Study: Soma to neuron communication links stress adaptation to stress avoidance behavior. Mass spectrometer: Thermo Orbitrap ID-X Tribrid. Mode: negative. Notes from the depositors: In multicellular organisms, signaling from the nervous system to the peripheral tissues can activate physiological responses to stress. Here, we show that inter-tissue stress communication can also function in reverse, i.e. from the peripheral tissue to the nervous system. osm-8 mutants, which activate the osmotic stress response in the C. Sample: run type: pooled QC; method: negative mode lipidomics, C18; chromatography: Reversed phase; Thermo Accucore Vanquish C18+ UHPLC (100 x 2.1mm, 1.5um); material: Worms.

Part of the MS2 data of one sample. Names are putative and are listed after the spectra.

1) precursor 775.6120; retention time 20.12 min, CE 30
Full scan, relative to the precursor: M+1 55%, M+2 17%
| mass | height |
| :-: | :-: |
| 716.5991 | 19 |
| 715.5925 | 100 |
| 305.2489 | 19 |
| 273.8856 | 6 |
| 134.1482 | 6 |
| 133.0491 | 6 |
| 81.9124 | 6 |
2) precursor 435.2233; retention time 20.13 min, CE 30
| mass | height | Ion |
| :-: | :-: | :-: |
| 255.2337 | 100 | C16H31O2- |
| 196.8533 | 26 |  |
| 156.8441 | 35 |  |
| 94.0214 | 26 |  |
| 59.0139 | 51 | C2H3O2- |
3) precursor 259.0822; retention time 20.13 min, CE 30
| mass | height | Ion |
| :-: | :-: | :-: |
| 200.8598 | 62 |  |
| 151.0186 | 25 |  |
| 121.0299 | 38 | C7H5O2- |
| 111.0827 | 30 |  |
| 99.9258 | 26 |  |
| 87.0088 | 100 | C3H3O3- |
| 73.0294 | 33 | C3H5O2- |
| 59.0139 | 76 | C2H3O2- |
| 54.0000 | 28 |  |
4) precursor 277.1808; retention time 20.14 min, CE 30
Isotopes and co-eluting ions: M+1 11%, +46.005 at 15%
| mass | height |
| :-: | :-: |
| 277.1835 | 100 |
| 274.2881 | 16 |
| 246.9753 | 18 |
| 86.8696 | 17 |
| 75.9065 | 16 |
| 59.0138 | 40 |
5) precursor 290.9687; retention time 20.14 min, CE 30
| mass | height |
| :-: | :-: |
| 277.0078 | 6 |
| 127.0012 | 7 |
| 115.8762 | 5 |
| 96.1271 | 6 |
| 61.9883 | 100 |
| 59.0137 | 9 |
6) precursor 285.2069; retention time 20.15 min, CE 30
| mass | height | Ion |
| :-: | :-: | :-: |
| 285.2082 | 67 | C16H29O4- (precursor) |
| 249.1906 | 21 |  |
| 203.0340 | 24 |  |
| 121.0297 | 62 | C7H5O2- |
| 95.9654 | 16 |  |
| 87.0087 | 21 | C3H3O3- |
| 59.0137 | 100 | C2H3O2- |
7) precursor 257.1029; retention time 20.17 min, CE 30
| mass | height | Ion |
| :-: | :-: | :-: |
| 257.1049 | 100 | C12H17O6- (precursor) |
| 127.0403 | 58 | C6H7O3- |
| 87.0089 | 82 | C3H3O3- |
| 59.0139 | 98 | C2H3O2- |
| 55.8930 | 64 |  |
8) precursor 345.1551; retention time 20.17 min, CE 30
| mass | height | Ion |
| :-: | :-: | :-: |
| 345.1522 | 32 | C16H25O8- (precursor) |
| 99.0455 | 28 | C5H7O2- |
| 87.0093 | 29 | C3H3O3- |
| 66.0129 | 20 |  |
| 59.0138 | 100 | C2H3O2- |
9) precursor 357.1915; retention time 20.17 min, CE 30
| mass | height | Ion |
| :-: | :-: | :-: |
| 320.8586 | 37 |  |
| 231.2705 | 48 |  |
| 180.1285 | 42 |  |
| 143.0719 | 48 | C7H11O3- |
| 87.0090 | 61 | C3H3O3- |
| 59.0139 | 100 | C2H3O2- |
10) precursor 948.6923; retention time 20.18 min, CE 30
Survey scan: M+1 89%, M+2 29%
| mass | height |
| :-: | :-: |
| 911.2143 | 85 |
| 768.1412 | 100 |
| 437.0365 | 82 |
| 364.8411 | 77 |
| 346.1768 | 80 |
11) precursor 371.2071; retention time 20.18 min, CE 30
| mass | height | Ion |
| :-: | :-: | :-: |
| 260.1168 | 31 |  |
| 95.9431 | 34 |  |
| 87.0086 | 35 | C3H3O3- |
| 59.0140 | 100 | C2H3O2- |
12) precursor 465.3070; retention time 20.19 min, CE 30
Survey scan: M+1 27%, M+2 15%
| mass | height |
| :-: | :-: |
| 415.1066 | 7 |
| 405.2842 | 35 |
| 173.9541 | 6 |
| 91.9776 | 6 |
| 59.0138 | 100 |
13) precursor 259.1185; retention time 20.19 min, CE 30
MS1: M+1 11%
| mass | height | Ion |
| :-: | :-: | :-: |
| 259.1197 | 100 | C12H19O6- (precursor) |
| 215.0927 | 15 | C10H15O5- |
| 200.8603 | 36 |  |
| 121.0295 | 36 | C7H5O2- |
| 87.0088 | 53 | C3H3O3- |
| 73.0296 | 19 | C3H5O2- |
| 59.0139 | 50 | C2H3O2- |
14) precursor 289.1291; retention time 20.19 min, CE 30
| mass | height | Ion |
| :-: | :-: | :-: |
| 229.9817 | 4 |  |
| 228.9751 | 13 |  |
| 227.9739 | 3 |  |
| 204.9745 | 7 |  |
| 203.9734 | 5 |  |
| 186.9642 | 4 |  |
| 61.9885 | 4 |  |
| 60.0174 | 9 |  |
| 59.0138 | 100 | C2H3O2- |
15) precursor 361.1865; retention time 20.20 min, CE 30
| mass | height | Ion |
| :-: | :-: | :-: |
| 151.0497 | 27 |  |
| 113.0609 | 28 | C6H9O2- |
| 107.9641 | 30 |  |
| 59.0139 | 100 | C2H3O2- |
16) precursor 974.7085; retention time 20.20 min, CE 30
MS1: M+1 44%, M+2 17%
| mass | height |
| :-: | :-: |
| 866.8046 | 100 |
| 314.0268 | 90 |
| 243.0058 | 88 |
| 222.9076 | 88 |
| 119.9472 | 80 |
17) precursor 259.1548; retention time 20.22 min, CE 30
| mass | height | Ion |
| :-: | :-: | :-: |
| 259.1526 | 46 | C13H23O5- (precursor) |
| 200.8587 | 59 |  |
| 121.0295 | 78 | C7H5O2- |
| 99.0444 | 40 | C5H7O2- |
| 87.0089 | 100 | C3H3O3- |
| 73.0294 | 28 | C3H5O2- |
| 60.9824 | 29 |  |
| 59.0138 | 71 | C2H3O2- |
18) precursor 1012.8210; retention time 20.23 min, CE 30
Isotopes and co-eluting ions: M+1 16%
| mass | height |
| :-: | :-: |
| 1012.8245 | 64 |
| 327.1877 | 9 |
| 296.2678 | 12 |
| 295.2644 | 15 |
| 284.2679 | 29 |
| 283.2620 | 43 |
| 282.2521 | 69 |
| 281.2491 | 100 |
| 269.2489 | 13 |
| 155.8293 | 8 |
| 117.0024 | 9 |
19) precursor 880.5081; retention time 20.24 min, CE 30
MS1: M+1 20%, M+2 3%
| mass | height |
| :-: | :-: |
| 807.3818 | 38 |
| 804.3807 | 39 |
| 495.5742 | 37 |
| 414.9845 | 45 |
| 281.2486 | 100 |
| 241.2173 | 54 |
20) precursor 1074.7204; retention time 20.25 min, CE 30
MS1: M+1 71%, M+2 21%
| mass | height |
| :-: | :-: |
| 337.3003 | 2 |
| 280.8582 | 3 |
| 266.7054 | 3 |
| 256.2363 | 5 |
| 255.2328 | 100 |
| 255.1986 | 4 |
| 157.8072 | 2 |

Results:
1 (775.6120): Not annotated.
2 (435.2233): Ion formula C20H35O10-; adduct and structure open. Another ion of the same compound would help confirm this.
3 (259.0822): Ion formula C11H15O7-; adduct and structure open.
4 (277.1808): Unassigned.
5 (290.9687): No confident match or formula.
6 (285.2069): Ion formula C16H29O4-; adduct and structure open.
7 (257.1029): Ion formula C12H17O6-; adduct and structure open.
8 (345.1551): Ion formula C16H25O8-; adduct and structure open.
9 (357.1915): Ion formula C18H29O7-; adduct and structure open.
10 (948.6923): No confident match or formula.
11 (371.2071): Ion formula C19H31O7-; adduct and structure open.
12 (465.3070): Unknown.
13 (259.1185): Ion formula C12H19O6-; adduct and structure open.
14 (289.1291): Ion formula C13H21O7-; adduct and structure open. Another ion of the same compound would help confirm this.
15 (361.1865): Ion formula C17H29O8-; adduct and structure open.
16 (974.7085): Unassigned.
17 (259.1548): Ion formula C13H23O5-; adduct and structure open.
18 (1012.8210): No annotation.
19 (880.5081): No confident match or formula.
20 (1074.7204): No annotation.
